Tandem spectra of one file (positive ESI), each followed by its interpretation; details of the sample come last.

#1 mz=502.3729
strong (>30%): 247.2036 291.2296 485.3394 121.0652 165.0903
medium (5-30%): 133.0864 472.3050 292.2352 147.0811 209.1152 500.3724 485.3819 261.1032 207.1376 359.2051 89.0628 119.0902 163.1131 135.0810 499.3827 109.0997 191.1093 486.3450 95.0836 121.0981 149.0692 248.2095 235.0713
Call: Composition C27H52NO7+; not identified further. It comes off at 444 s.
Chance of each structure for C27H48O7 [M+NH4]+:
  CCCCCCCCCc1ccc(OCCOCCOCCOCCOCCOCCO)cc1 0.38
  CCCCCCCCCc1ccccc1OCCOCCOCCOCCOCCOCCO 0.23
  not listed 0.39

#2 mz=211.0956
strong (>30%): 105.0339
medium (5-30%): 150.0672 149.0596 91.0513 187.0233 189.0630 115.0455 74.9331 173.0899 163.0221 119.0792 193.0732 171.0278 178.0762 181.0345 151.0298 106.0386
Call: Likely formula C11H14O4 ([M+H]+, ion C11H15O4+). Likely class: Benzene and substituted derivatives. It comes off at 319 s.
Chance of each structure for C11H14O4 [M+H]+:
  2-(2-Hydroxyethoxy)ethyl benzoate, O=C(OCCOCCO)c1ccccc1 0.46
  not listed 0.54

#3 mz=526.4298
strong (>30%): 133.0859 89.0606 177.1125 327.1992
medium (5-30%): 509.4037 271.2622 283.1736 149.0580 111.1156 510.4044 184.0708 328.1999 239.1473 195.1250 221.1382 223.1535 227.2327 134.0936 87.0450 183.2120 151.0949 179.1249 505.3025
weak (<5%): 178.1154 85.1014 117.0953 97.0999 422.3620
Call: Likely formula C27H56O8 ([M+NH4]+, ion C27H60NO8+). Likely class: Organooxygen compounds. It comes off at 451 s.
Chance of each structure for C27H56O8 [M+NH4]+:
  CCCCCCCCCCCCCOCCOCCOCCOCCOCCOCCOCCO 0.19
  CCCCCCCCCCCC(C)OCCOCCOCCOCCOCCOCCOCCO (in silico) 0.10
  not listed 0.71

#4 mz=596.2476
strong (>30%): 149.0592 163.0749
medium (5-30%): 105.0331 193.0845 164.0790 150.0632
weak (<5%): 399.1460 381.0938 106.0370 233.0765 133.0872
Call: Likely formula C32H34O10 ([M+NH4]+, ion C32H38NO10+). It comes off at 452 s.

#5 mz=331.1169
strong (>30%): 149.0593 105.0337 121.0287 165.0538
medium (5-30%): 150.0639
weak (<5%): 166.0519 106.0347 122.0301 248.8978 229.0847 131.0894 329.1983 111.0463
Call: Likely formula C18H18O6 ([M+H]+, ion C18H19O6+). Likely class: Benzene and substituted derivatives. It comes off at 333 s.
Chance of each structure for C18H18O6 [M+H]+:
  O=C(OCCOCCOC(=O)c1ccc(O)cc1)c1ccccc1 (in silico) 0.17
  O=C(OCCOCCOC(=O)c1ccccc1O)c1ccccc1 (in silico) 0.06
  not listed 0.77

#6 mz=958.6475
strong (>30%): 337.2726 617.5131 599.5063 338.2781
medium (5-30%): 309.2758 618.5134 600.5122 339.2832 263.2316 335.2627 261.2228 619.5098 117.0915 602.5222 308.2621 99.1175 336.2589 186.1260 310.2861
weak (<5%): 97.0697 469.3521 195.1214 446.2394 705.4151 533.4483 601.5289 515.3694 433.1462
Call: [M+NH4]+ of DGDG 18:2_18:2, C51H88O15 (rule-based lipid annotation). Chain lengths come from the fragments; sn-positions and double-bond positions are open. It comes off at 625 s.

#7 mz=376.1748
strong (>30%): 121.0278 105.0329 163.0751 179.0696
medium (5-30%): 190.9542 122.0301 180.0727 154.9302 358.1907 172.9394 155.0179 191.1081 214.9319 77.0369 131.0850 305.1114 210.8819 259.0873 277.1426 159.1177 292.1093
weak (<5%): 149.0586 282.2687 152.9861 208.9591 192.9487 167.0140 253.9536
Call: Composition C20H26NO6+; not identified further. Likely class: Benzene and substituted derivatives. It comes off at 374 s.

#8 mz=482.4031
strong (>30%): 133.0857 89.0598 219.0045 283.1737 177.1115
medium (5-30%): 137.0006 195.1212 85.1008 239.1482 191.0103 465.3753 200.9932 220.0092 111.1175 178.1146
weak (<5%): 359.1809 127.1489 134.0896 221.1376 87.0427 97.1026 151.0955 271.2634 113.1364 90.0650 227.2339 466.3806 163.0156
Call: Likely formula C25H52O7 ([M+NH4]+, ion C25H56NO7+). Likely class: Organooxygen compounds. It comes off at 464 s.
Chance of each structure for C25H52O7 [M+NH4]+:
  CCCCCCCCCCCCCOCCOCCOCCOCCOCCOCCO 0.21
  CC(C)CCCCCCCCCCOCCOCCOCCOCCOCCOCCO 0.07
  not listed 0.72

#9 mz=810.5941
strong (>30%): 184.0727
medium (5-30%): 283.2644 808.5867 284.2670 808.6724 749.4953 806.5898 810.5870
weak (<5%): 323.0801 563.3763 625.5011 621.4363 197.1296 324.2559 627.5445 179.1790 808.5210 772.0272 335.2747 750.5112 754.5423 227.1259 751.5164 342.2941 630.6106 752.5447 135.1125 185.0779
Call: Level 3: PC 38:4 | C46H84NO8P | [M+H]+. Only the total of carbons and double bonds is known. It comes off at 568 s.

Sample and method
Organism: Homo sapiens
Acquired on: maXis
Study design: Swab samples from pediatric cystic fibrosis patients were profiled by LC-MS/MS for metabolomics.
Method: maXis LC-MS/MS
Clinical group: pediatric cystic fibrosis
Data set: Pediatric CF samples
MassIVE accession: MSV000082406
